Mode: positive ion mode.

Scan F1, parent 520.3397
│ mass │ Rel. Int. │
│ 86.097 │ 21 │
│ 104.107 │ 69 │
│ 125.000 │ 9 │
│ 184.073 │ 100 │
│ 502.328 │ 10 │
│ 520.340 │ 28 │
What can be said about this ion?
[M+H]+ of LPC 18:2, C26H50NO7P (rule-based lipid annotation). It comes off at 5.6 min.
Peak formulas, by exact mass: m/z 520.340 C26H51NO7P+ precursor; m/z 502.328 C26H49NO6P+; m/z 184.073 C5H15NO4P+; m/z 125.000 C2H6O4P+; m/z 104.107 C5H14NO+; m/z 86.097 C5H12N+

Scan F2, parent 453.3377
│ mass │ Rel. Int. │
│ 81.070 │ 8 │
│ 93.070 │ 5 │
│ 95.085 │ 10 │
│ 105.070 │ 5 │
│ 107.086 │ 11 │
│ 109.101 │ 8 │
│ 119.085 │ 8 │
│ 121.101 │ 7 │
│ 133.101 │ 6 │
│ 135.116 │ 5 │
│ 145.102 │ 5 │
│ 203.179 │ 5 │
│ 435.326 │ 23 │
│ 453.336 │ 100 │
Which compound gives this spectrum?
The ion is C30H45O3+. It comes off at 5.6 min.
Peak formulas, by exact mass: m/z 453.336 C30H45O3+ precursor; m/z 435.326 C30H43O2+; m/z 203.179 C15H23+; m/z 145.102 C11H13+; m/z 135.116 C10H15+; m/z 133.101 C10H13+; m/z 121.101 C9H13+; m/z 119.085 C9H11+; m/z 109.101 C8H13+; m/z 107.086 C8H11+; m/z 105.070 C8H9+; m/z 95.085 C7H11+; m/z 93.070 C7H9+; m/z 81.070 C6H9+

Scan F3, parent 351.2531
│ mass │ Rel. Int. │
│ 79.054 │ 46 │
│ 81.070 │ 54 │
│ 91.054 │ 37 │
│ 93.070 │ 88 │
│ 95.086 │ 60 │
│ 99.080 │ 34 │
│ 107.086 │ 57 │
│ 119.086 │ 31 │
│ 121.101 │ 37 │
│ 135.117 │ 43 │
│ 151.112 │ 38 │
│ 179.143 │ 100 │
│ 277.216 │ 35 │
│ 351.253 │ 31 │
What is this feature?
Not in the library, but it fragments like FA 18:3;O offset by +56.0262 = +C3H4O. Ion C21H35O4+, neutral C21H34O4. The formula is firmer than the structure. It comes off at 5.6 min.
Peak formulas, by exact mass: m/z 351.253 C21H35O4+ precursor; m/z 277.216 C18H29O2+; m/z 179.143 C12H19O+; m/z 151.112 C10H15O+; m/z 135.117 C10H15+; m/z 121.101 C9H13+; m/z 119.086 C9H11+; m/z 107.086 C8H11+; m/z 99.080 C6H11O+; m/z 95.086 C7H11+; m/z 93.070 C7H9+; m/z 91.054 C7H7+; m/z 81.070 C6H9+; m/z 79.054 C6H7+

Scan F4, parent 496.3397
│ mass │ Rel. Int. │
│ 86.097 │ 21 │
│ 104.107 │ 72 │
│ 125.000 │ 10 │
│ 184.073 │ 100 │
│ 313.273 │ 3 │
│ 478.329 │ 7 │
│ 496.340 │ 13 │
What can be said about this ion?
lysophosphatidylcholine; LPC 16:0; C24H50NO7P; [M+H]+. Branching and the place of the chain on the backbone are not determined. It comes off at 5.8 min.
Peak formulas, by exact mass: m/z 496.340 C24H51NO7P+ precursor; m/z 478.329 C24H49NO6P+; m/z 184.073 C5H15NO4P+; m/z 125.000 C2H6O4P+; m/z 104.107 C5H14NO+; m/z 86.097 C5H12N+

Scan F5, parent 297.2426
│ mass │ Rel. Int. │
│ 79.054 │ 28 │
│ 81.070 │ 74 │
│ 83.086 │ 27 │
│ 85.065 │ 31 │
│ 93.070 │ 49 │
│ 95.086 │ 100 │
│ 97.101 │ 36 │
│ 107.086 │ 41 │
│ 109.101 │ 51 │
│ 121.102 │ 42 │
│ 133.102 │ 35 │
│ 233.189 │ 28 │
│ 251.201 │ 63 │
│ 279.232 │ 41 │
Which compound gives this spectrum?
The ion is C18H33O3+. It comes off at 5.8 min.
Peak formulas, by exact mass: m/z 279.232 C18H31O2+; m/z 251.201 C16H27O2+; m/z 233.189 C16H25O+; m/z 133.102 C10H13+; m/z 121.102 C9H13+; m/z 109.101 C8H13+; m/z 107.086 C8H11+; m/z 97.101 C7H13+; m/z 95.086 C7H11+; m/z 93.070 C7H9+; m/z 85.065 C5H9O+; m/z 83.086 C6H11+; m/z 81.070 C6H9+; m/z 79.054 C6H7+

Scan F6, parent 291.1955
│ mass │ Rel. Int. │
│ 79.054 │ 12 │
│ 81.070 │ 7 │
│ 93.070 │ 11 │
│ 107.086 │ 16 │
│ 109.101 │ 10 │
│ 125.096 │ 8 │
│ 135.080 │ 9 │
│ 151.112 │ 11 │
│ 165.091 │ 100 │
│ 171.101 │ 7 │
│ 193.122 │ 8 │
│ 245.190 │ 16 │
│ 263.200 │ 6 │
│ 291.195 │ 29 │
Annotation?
The ion is C18H27O3+. It comes off at 5.8 min.
Peak formulas, by exact mass: m/z 291.195 C18H27O3+ precursor; m/z 263.200 C17H27O2+; m/z 245.190 C17H25O+; m/z 193.122 C12H17O2+; m/z 171.101 C9H15O3+; m/z 165.091 C10H13O2+; m/z 151.112 C10H15O+; m/z 135.080 C9H11O+; m/z 125.096 C8H13O+; m/z 109.101 C8H13+; m/z 107.086 C8H11+; m/z 93.070 C7H9+; m/z 81.070 C6H9+; m/z 79.054 C6H7+

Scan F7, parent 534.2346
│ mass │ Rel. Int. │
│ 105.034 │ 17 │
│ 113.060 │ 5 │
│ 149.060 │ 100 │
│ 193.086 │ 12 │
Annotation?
Ion C27H36NO10+, likely [M+NH4]+ of C27H32O10; structure open. It comes off at 5.8 min.
Ranked candidates for C27H32O10 [M+NH4]+: 17% O=C(CCCC(=O)OCCOCCOC(=O)c1ccccc1)OCCOCCOC(=O)c1ccccc1 (in silico); 3% CC(CC(=O)OCCOCCOC(=O)c1ccccc1)C(=O)OCCOCCOC(=O)c1ccccc1 (in silico); 80% something else
Peak formulas, by exact mass: m/z 193.086 C11H13O3+; m/z 149.060 C9H9O2+; m/z 113.060 C6H9O2+; m/z 105.034 C7H5O+

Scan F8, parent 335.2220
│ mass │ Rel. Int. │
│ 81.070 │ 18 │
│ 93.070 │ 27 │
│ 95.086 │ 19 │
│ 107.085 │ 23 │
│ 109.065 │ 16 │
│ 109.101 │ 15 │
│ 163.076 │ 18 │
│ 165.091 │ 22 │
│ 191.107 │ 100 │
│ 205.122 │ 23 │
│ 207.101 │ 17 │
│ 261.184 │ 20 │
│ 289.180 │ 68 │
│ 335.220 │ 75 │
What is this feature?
The ion is C20H31O4+. It comes off at 5.8 min.
Peak formulas, by exact mass: m/z 335.220 C20H31O4+ precursor; m/z 289.180 C18H25O3+; m/z 261.184 C17H25O2+; m/z 207.101 C12H15O3+; m/z 205.122 C13H17O2+; m/z 191.107 C12H15O2+; m/z 165.091 C10H13O2+; m/z 163.076 C10H11O2+; m/z 109.101 C8H13+; m/z 109.065 C7H9O+; m/z 107.085 C8H11+; m/z 95.086 C7H11+; m/z 93.070 C7H9+; m/z 81.070 C6H9+

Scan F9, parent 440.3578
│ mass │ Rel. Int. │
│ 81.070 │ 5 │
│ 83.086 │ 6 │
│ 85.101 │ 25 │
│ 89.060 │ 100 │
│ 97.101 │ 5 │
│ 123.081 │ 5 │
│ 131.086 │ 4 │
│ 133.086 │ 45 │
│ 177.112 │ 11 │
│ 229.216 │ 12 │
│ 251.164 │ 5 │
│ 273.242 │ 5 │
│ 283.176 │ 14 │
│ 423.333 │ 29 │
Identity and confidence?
Ion C22H50NO7+, likely [M+NH4]+ of C22H46O7; structure open. It comes off at 5.9 min.
Ranked candidates for C22H46O7 [M+NH4]+: 45% CCCCCCCCCCOCCOCCOCCOCCOCCOCCO; 6% CC(C)CCCCCCCOCCOCCOCCOCCOCCOCCO; 49% something else
Peak formulas, by exact mass: m/z 423.333 C22H47O7+; m/z 283.176 C12H27O7+; m/z 229.216 C14H29O2+; m/z 177.112 C8H17O4+; m/z 133.086 C6H13O3+; m/z 131.086 C10H11+; m/z 123.081 C8H11O+; m/z 97.101 C7H13+; m/z 89.060 C4H9O2+; m/z 85.101 C6H13+; m/z 83.086 C6H11+; m/z 81.070 C6H9+

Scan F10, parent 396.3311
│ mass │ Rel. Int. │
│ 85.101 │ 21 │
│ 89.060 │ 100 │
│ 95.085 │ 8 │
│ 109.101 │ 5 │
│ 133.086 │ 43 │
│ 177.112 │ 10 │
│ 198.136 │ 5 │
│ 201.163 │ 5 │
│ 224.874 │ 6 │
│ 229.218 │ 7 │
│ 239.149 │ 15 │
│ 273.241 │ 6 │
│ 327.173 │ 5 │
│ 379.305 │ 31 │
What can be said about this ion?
Ion C20H46NO6+, likely [M+NH4]+ of C20H42O6; structure open. It comes off at 5.9 min.
Ranked candidates for C20H42O6 [M+NH4]+: 52% 2-[2-[2-[2-(2-decoxyethoxy)ethoxy]ethoxy]ethoxy]ethanol, CCCCCCCCCCOCCOCCOCCOCCOCCO; 6% CCCCC(C)CCCCOCCOCCOCCOCCOCCO; 5% CCCCCCC(C)CCOCCOCCOCCOCCOCCO; 4% CC(C)CCCCCCCOCCOCCOCCOCCOCCO; 4% CCCCCC(C)CCCOCCOCCOCCOCCOCCO; 29% something else
Peak formulas, by exact mass: m/z 379.305 C20H43O6+; m/z 239.149 C10H23O6+; m/z 201.163 C15H21+; m/z 177.112 C8H17O4+; m/z 133.086 C6H13O3+; m/z 109.101 C8H13+; m/z 95.085 C7H11+; m/z 89.060 C4H9O2+; m/z 85.101 C6H13+

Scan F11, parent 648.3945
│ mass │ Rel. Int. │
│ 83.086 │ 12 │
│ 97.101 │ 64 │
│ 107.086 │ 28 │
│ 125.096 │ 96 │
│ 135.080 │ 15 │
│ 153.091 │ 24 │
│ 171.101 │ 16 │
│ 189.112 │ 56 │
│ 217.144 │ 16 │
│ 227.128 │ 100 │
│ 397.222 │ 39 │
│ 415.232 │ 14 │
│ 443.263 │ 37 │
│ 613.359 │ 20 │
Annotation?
Ion C32H58NO12+, likely [M+NH4]+ of C32H54O12; structure open. It comes off at 6.0 min.
Peak formulas, by exact mass: m/z 613.359 C32H53O11+; m/z 443.263 C23H39O8+; m/z 415.232 C21H35O8+; m/z 397.222 C21H33O7+; m/z 227.128 C12H19O4+; m/z 217.144 C11H21O4+; m/z 189.112 C9H17O4+; m/z 171.101 C9H15O3+; m/z 153.091 C9H13O2+; m/z 135.080 C9H11O+; m/z 125.096 C8H13O+; m/z 107.086 C8H11+; m/z 97.101 C7H13+; m/z 83.086 C6H11+

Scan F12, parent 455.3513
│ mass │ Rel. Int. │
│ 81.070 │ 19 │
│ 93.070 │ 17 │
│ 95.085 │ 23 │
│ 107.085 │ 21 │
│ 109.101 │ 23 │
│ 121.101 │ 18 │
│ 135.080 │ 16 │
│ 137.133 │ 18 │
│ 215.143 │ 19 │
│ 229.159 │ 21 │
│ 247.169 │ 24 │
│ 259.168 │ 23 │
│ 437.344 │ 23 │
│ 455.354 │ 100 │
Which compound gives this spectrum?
The ion is C30H47O3+. It comes off at 6.0 min.
Peak formulas, by exact mass: m/z 455.354 C30H47O3+ precursor; m/z 259.168 C17H23O2+; m/z 247.169 C16H23O2+; m/z 229.159 C16H21O+; m/z 215.143 C15H19O+; m/z 137.133 C10H17+; m/z 135.080 C9H11O+; m/z 121.101 C9H13+; m/z 109.101 C8H13+; m/z 107.085 C8H11+; m/z 95.085 C7H11+; m/z 93.070 C7H9+; m/z 81.070 C6H9+

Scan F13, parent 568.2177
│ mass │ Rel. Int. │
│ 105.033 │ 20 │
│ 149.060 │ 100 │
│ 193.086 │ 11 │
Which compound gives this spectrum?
Ion C30H34NO10+, likely [M+NH4]+ of C30H30O10; structure open. It comes off at 6.0 min.
Ranked candidates for C30H30O10 [M+NH4]+: 19% O=C(OCCOCCOC(=O)c1ccccc1C(=O)OCCOCCOC(=O)c1ccccc1)c1ccccc1 (in silico); 81% something else
Peak formulas, by exact mass: m/z 193.086 C11H13O3+; m/z 149.060 C9H9O2+; m/z 105.033 C7H5O+

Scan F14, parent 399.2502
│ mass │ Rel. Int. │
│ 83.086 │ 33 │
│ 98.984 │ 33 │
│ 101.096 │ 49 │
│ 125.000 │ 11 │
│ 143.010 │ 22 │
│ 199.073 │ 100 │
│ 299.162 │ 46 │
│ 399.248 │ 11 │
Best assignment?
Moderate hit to Tri(butoxyethyl)phosphate, CCCCOCCOP(=O)(OCCOCCCC)OCCOCCCC; C18H39O7P as [M+H]+. The formula is firmer than the structure. It comes off at 6.1 min.
Peak formulas, by exact mass: m/z 399.248 C18H40O7P+ precursor; m/z 299.162 C12H28O6P+; m/z 199.073 C6H16O5P+; m/z 143.010 C2H8O5P+; m/z 125.000 C2H6O4P+; m/z 101.096 C6H13O+; m/z 98.984 H4O4P+; m/z 83.086 C6H11+

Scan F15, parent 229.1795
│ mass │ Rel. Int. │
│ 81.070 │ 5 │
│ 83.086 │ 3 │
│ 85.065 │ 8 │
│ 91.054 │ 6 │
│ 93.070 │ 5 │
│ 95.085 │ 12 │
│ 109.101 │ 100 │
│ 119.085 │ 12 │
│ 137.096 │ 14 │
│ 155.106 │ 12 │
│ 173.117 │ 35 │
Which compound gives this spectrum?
The ion is C13H25O3+. It comes off at 6.2 min.
Peak formulas, by exact mass: m/z 173.117 C9H17O3+; m/z 155.106 C9H15O2+; m/z 119.085 C9H11+; m/z 109.101 C8H13+; m/z 95.085 C7H11+; m/z 93.070 C7H9+; m/z 91.054 C7H7+; m/z 85.065 C5H9O+; m/z 81.070 C6H9+

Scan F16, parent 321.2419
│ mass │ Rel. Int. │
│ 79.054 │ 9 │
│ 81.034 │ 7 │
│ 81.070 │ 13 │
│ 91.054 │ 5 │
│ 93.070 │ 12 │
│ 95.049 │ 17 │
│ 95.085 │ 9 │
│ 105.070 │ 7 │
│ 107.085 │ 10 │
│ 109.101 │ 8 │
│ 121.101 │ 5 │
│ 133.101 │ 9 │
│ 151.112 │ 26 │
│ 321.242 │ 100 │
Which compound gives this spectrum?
The ion is C20H33O3+. It comes off at 6.2 min.
Peak formulas, by exact mass: m/z 321.242 C20H33O3+ precursor; m/z 151.112 C10H15O+; m/z 133.101 C10H13+; m/z 121.101 C9H13+; m/z 109.101 C8H13+; m/z 107.085 C8H11+; m/z 105.070 C8H9+; m/z 95.085 C7H11+; m/z 95.049 C6H7O+; m/z 93.070 C7H9+; m/z 91.054 C7H7+; m/z 81.070 C6H9+; m/z 81.034 C5H5O+; m/z 79.054 C6H7+

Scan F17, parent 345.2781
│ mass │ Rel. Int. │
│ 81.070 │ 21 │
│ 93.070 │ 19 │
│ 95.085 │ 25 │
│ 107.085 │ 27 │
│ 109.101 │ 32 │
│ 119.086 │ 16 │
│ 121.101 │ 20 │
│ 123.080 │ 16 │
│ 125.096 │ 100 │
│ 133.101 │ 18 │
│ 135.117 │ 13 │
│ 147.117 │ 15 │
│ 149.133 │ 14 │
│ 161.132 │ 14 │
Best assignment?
The ion is C23H37O2+. It comes off at 6.3 min.
Ranked candidates for C23H36O2 [M+H]+: 13% 2,6,10,14-tetramethyl-18-oxononadeca-2,6,10,14-tetraenal, CC(=O)CCC=C(C)CCC=C(C)CCC=C(C)CCC=C(C)C=O; 87% something else
Peak formulas, by exact mass: m/z 161.132 C12H17+; m/z 149.133 C11H17+; m/z 147.117 C11H15+; m/z 135.117 C10H15+; m/z 133.101 C10H13+; m/z 125.096 C8H13O+; m/z 123.080 C8H11O+; m/z 121.101 C9H13+; m/z 119.086 C9H11+; m/z 109.101 C8H13+; m/z 107.085 C8H11+; m/z 95.085 C7H11+; m/z 93.070 C7H9+; m/z 81.070 C6H9+

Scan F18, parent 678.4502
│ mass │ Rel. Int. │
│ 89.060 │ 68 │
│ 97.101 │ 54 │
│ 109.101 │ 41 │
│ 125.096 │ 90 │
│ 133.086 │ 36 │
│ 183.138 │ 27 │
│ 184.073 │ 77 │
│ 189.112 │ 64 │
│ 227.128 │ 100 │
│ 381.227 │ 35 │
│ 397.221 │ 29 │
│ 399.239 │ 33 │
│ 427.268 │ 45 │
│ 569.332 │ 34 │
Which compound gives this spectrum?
[M+H]+ of PC O-30:7, C38H64NO7P (rule-based lipid annotation). It comes off at 6.3 min.
Peak formulas, by exact mass: m/z 227.128 C12H19O4+; m/z 189.112 C9H17O4+; m/z 184.073 C5H15NO4P+; m/z 183.138 C11H19O2+; m/z 125.096 C8H13O+; m/z 109.101 C8H13+; m/z 97.101 C7H13+

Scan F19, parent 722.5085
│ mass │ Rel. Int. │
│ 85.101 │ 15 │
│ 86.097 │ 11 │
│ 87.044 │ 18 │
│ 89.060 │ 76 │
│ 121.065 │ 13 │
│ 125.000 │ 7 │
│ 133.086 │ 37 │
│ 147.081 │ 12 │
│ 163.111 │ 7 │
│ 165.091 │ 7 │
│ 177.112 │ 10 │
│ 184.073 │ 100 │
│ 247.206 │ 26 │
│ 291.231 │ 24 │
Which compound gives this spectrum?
Level 4: C41H73NO7P+. It comes off at 6.3 min.
Peak formulas, by exact mass: m/z 291.231 C19H31O2+; m/z 247.206 C17H27O+; m/z 184.073 C5H15NO4P+; m/z 165.091 C10H13O2+; m/z 163.111 C11H15O+; m/z 147.081 C10H11O+; m/z 125.000 C2H6O4P+; m/z 121.065 C8H9O+; m/z 87.044 C4H7O2+; m/z 86.097 C5H12N+; m/z 85.101 C6H13+

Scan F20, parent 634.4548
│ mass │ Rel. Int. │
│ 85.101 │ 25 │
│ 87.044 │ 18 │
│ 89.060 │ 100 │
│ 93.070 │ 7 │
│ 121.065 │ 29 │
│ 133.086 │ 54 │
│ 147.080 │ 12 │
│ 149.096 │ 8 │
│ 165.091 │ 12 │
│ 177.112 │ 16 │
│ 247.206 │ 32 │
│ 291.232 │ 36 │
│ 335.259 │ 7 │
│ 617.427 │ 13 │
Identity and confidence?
Level 3: C33H60O10 | [M+NH4]+ | Nonoxynol-9 or isomer | c1cc(CCCCCCCCC)ccc1OCCOCCOCCOCCOCCOCCOCCOCCOCCO. It comes off at 6.3 min.
Peak formulas, by exact mass: m/z 617.427 C33H61O10+; m/z 335.259 C21H35O3+; m/z 291.232 C19H31O2+; m/z 247.206 C17H27O+; m/z 177.112 C8H17O4+; m/z 165.091 C10H13O2+; m/z 149.096 C10H13O+; m/z 147.080 C10H11O+; m/z 133.086 C6H13O3+; m/z 121.065 C8H9O+; m/z 93.070 C7H9+; m/z 89.060 C4H9O2+; m/z 87.044 C4H7O2+; m/z 85.101 C6H13+

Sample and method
Study organism: Homo sapiens
Instrument: Q Exactive
Study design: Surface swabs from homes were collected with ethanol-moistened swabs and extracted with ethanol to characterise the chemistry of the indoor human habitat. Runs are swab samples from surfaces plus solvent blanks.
Setting: house
Extract: ethanol
Material: surface swab
Study: Homechem LCMS data
Keywords: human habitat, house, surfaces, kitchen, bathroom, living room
